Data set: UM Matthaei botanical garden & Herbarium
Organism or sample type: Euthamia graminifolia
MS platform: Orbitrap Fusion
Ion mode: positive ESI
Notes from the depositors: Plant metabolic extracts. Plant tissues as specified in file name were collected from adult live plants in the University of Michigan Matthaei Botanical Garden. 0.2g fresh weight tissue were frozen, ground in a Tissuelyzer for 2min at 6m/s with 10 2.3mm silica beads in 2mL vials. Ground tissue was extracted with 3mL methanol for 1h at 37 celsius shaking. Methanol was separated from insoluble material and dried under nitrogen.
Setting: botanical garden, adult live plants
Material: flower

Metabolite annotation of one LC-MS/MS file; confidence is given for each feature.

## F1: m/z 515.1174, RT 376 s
515.117  33 [precursor] | 471.126  5 [C22H24NaO10+ loss of CO2] | 407.059  100 [C16H16NaO11+] | 363.069  28 [C15H16NaO9+] | 341.068  1 | 323.055  6 [C18H11O6+] | 321.059  4 [C13H14NaO8+] | 313.071  1 | 295.060  2 | 271.043  2 | 267.062  3 | 227.052  2 | 163.039  3 | 159.005  6 [C7H4NaO3+]
-> C23H24NaO12+; most likely C23H24O12 as [M+Na]+. No structure assigned. (p = 0.94)

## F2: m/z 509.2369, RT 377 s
509.236  100 [precursor] | 491.225  38 [C24H36NaO9+ loss of H2O] | 465.246  22 [C23H38NaO8+ loss of CO2] | 447.236  5 [C23H36NaO7+ loss of CH2O3] | 423.236  3 [C21H36NaO7+ loss of C3H2O3] | 405.223  1 | 315.725  1 | 289.053  55 [C9H14NaO9+] | 287.037  2 | 271.043  3 [C9H12NaO8+] | 261.182  2 | 245.063  7 [C8H14NaO7+] | 243.173  1 | 227.052  3 [C8H12NaO6+] | 203.179  1 | 185.043  1 | 97.029  1
-> C24H38NaO10+; most likely C24H38O10 as [M+Na]+. No structure assigned. (p = 0.99)

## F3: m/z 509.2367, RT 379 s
509.237  100 [precursor] | 491.225  42 [C24H36NaO9+ loss of H2O] | 491.154  2 | 465.254  19 | 447.238  5 | 423.243  1 | 423.194  2 | 405.229  1 | 348.869  1 | 289.053  46 [C9H14NaO9+] | 271.070  1 | 271.042  4 [C9H12NaO8+] | 261.146  1 | 245.064  4 [C8H14NaO7+] | 227.054  3 | 203.181  1 | 185.042  1 | 183.173  1
-> C24H38NaO10+; most likely C24H38O10 as [M+Na]+. No structure assigned. (p = 0.98)

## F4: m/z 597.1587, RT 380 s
597.158  80 [precursor] | 553.168  100 [C27H30NaO11+ loss of CO2] | 511.158  33 [C25H28NaO10+ loss of C3H2O3] | 493.146  4 [C25H26NaO9+] | 433.075  7 [C18H18NaO11+] | 389.084  9 [C17H18NaO9+] | 373.125  2 | 349.127  1 | 347.074  5 [C15H16NaO8+] | 303.049  2 | 209.042  2 | 186.065  1 | 163.039  5 [C9H7O3+]
-> C28H30NaO13+; most likely C28H30O13 as [M+Na]+. No structure assigned. Likely class: Organooxygen compounds. (p = 0.99)

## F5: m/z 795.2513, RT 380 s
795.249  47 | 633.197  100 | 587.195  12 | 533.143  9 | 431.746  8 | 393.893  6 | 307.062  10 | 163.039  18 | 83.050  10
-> Not annotated.

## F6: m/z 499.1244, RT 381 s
499.126  5 [precursor] | 455.226  20 | 413.215  6 | 319.081  17 [C16H15O7+] | 251.161  3 | 163.039  100 [C9H7O3+] | 145.028  2
-> Isochlorogenic acid A, O=C(C=Cc1ccc(O)c(O)c1)OC1CC(O)(C(=O)O)CC(OC(=O)C=Cc2ccc(O)c(O)c2)C1O or a close isomer (C25H24O12, [M+H-H2O]+). Likely class: Organooxygen compounds. (p = 0.91).
Structure candidates, most likely first: Isochlorogenic acid A, O=C(C=Cc1ccc(O)c(O)c1)OC1CC(O)(C(=O)O)CC(OC(=O)C=Cc2ccc(O)c(O)c2)C1O as [M+H-H2O]+ 0.31; 3,4-di-O-caffeoylquinic acid, O=C(C=Cc1ccc(O)c(O)c1)OC1CC(O)(C(=O)O)CC(O)C1OC(=O)C=Cc1ccc(O)c(O)c1 as [M+H-H2O]+ 0.06; Cynarin, O=C(C=Cc1ccc(O)c(O)c1)OC1CC(OC(=O)C=Cc2ccc(O)c(O)c2)(C(=O)O)CC(O)C1O as [M+H-H2O]+ 0.06; 3,4-Dicaffeoyl-1,5-quinolactone, O=C(C=Cc1ccc(O)c(O)c1)OC1CC2(O)CC(OC2=O)C1OC(=O)C=Cc1ccc(O)c(O)c1 as [M+H]+ 0.05; none of these 0.52

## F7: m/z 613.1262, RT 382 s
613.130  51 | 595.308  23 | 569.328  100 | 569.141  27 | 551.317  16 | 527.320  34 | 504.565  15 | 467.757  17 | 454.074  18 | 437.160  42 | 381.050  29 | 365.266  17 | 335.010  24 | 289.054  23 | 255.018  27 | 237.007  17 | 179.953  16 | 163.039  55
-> Unknown.

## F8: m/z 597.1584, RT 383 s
597.158  91 [precursor] | 553.168  100 [C27H30NaO11+ loss of CO2] | 511.158  28 [C25H28NaO10+ loss of C3H2O3] | 493.146  5 [C25H26NaO9+] | 474.420  2 | 433.075  7 [C18H18NaO11+] | 427.492  2 | 415.056  2 | 389.084  9 [C17H18NaO9+] | 347.074  6 [C15H16NaO8+] | 325.083  1 | 303.050  2 | 196.159  2 | 167.941  1 | 163.038  3 | 141.913  1 | 117.917  2
-> C28H30NaO13+; most likely C28H30O13 as [M+Na]+. No structure assigned. Likely class: Organooxygen compounds. (p = 0.99)

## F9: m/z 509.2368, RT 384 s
509.236  100 [precursor] | 491.227  4 [C24H36NaO9+ loss of H2O] | 465.247  48 [C23H38NaO8+ loss of CO2] | 447.240  1 | 423.236  10 [C21H36NaO7+ loss of C3H2O3] | 405.224  2 [C21H34NaO6+] | 289.053  31 [C9H14NaO9+] | 289.021  2 | 287.037  2 [C9H12NaO9+] | 261.183  6 [C15H26NaO2+] | 245.063  3 [C8H14NaO7+] | 97.029  1 | 83.895  1 | 53.013  1
-> C24H38NaO10+; most likely C24H38O10 as [M+Na]+. No structure assigned. (p = 0.97)

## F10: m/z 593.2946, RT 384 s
593.292  49 [precursor] | 575.282  25 [C29H44NaO10+ loss of H2O] | 549.303  9 [C28H46NaO9+ loss of CO2] | 531.293  2 | 492.370  2 | 372.945  2 | 355.073  2 | 327.229  9 [C20H32NaO2+] | 318.732  2 | 289.053  100 [C9H14NaO9+] | 287.200  2 | 287.038  9 [C9H12NaO9+] | 245.063  9 [C8H14NaO7+] | 237.237  1
-> C29H46NaO11+; most likely C29H46O11 as [M+Na]+. No structure assigned. Likely class: Prenol lipids. (p = 0.98)

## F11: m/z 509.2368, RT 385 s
509.236  100 [precursor] | 491.226  3 [C24H36NaO9+ loss of H2O] | 465.247  44 [C23H38NaO8+ loss of CO2] | 423.238  6 [C23H35O7+ loss of CH3NaO3] | 405.224  1 | 400.106  1 | 353.163  1 | 346.961  1 | 331.263  1 | 289.053  34 [C9H14NaO9+] | 288.043  1 | 287.037  4 [C9H12NaO9+] | 271.041  2 | 261.183  5 [C15H26NaO2+] | 245.064  4 [C8H14NaO7+] | 147.130  1 | 144.925  1 | 92.073  1
-> C24H38NaO10+; most likely C24H38O10 as [M+Na]+. No structure assigned. (p = 0.94)

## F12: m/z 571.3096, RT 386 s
571.309  100 [precursor] | 553.299  30 [C27H46NaO10+ loss of H2O] | 527.319  49 [C26H48NaO9+ loss of CO2] | 509.310  8 [C26H46NaO8+ loss of CH2O3] | 485.308  7 [C24H46NaO8+ loss of C3H2O3] | 467.300  5 | 442.265  2 | 357.867  2 | 323.256  18 [C18H36NaO3+] | 323.055  3 | 305.245  3 [C18H34NaO2+] | 289.052  6 [C9H14NaO9+] | 286.740  2 | 278.222  3 | 277.216  2 [C18H29O2+] | 267.953  2 | 163.039  2 [C9H7O3+]
-> C27H48NaO11+; most likely C27H48O11 as [M+Na]+. No structure assigned. Likely class: Fatty Acyls. (p = 0.96)

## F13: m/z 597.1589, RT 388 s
597.159  100 [precursor] | 553.169  95 [C27H30NaO11+ loss of CO2] | 512.128  4 | 511.159  17 [C25H28NaO10+ loss of C3H2O3] | 493.147  3 | 433.075  7 [C18H18NaO11+] | 391.138  6 | 389.084  25 [C17H18NaO9+] | 373.127  3 | 347.074  9 [C15H16NaO8+] | 303.050  10 [C15H11O7+] | 209.043  3 | 203.031  3 | 163.039  5 [C9H7O3+] | 119.149  3
-> C28H30NaO13+; most likely C28H30O13 as [M+Na]+. No structure assigned. (p = 0.98)

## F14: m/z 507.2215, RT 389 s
507.221  100 [precursor] | 489.209  2 [C24H34NaO9+ loss of H2O] | 463.230  35 [C23H36NaO8+ loss of CO2] | 455.379  2 | 421.219  4 [C21H34NaO7+ loss of C3H2O3] | 410.087  2 | 317.069  3 | 289.053  27 [C9H14NaO9+] | 287.038  2 [C9H12NaO9+] | 259.168  2 [C15H24NaO2+] | 245.063  2 [C8H14NaO7+] | 221.807  2 | 199.920  1 | 163.039  2 [C9H7O3+] | 111.044  1 [C6H7O2+] | 83.050  2 [C5H7O+]
-> C24H36NaO10+; most likely C24H36O10 as [M+Na]+. No structure assigned. Likely class: Prenol lipids. (p = 0.97)

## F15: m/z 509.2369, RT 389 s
509.236  100 [precursor] | 491.225  10 [C24H36NaO9+ loss of H2O] | 465.246  46 [C23H38NaO8+ loss of CO2] | 447.236  4 [C23H36NaO7+ loss of CH2O3] | 423.236  9 [C21H36NaO7+ loss of C3H2O3] | 405.227  1 | 289.053  14 [C9H14NaO9+] | 271.042  1 | 261.182  2 [C15H26NaO2+] | 245.063  2 [C8H14NaO7+] | 140.056  1 | 68.018  1
-> C24H38NaO10+; most likely C24H38O10 as [M+Na]+. No structure assigned. (p = 0.98)

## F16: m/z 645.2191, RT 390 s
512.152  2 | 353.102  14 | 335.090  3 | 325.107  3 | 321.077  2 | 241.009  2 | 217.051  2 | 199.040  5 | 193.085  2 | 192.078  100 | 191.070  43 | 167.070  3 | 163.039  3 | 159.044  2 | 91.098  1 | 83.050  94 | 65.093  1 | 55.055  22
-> No confident match or formula.

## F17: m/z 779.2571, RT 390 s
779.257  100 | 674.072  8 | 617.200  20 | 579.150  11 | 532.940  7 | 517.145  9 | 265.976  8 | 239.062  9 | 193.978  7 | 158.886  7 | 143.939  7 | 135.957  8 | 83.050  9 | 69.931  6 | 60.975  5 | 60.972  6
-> No confident match or formula.

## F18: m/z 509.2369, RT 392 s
509.236  100 [precursor] | 491.225  1 | 465.247  14 [C23H38NaO8+ loss of CO2] | 423.235  2 [C21H36NaO7+ loss of C3H2O3] | 289.053  7 [C9H14NaO9+] | 287.037  39 [C9H12NaO9+] | 261.182  1 | 245.063  1 | 243.048  5 [C8H12NaO7+] | 227.052  2 | 201.038  1
-> C24H38NaO10+; most likely C24H38O10 as [M+Na]+. No structure assigned. (p = 0.94)

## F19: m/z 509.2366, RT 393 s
509.236  100 [precursor] | 491.216  1 | 465.246  20 [C23H38NaO8+ loss of CO2] | 423.236  3 [C21H36NaO7+ loss of C3H2O3] | 369.719  1 | 289.053  17 [C9H14NaO9+] | 287.038  16 [C9H12NaO9+] | 271.042  1 | 245.064  1 [C8H14NaO7+] | 243.047  2 [C8H12NaO7+] | 227.052  2 [C8H12NaO6+] | 189.775  1 | 83.867  1
-> C24H38NaO10+; most likely C24H38O10 as [M+Na]+. No structure assigned. (p = 0.94)

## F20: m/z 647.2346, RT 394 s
371.114  12 [C20H19O7+] | 353.102  22 [C20H17O6+] | 341.102  5 [C19H17O6+] | 335.091  4 | 325.106  2 | 321.076  4 [C19H13O5+] | 217.050  2 | 210.088  2 | 209.080  4 | 199.038  6 [C12H7O3+] | 192.078  100 [C11H12O3+•] | 191.070  36 [C11H11O3+] | 180.078  2 | 167.071  3 | 163.039  2 | 159.044  3 | 85.065  2 | 57.071  12 [C4H9+]
-> Composition C32H39O14+; not identified further. (p = 0.96)
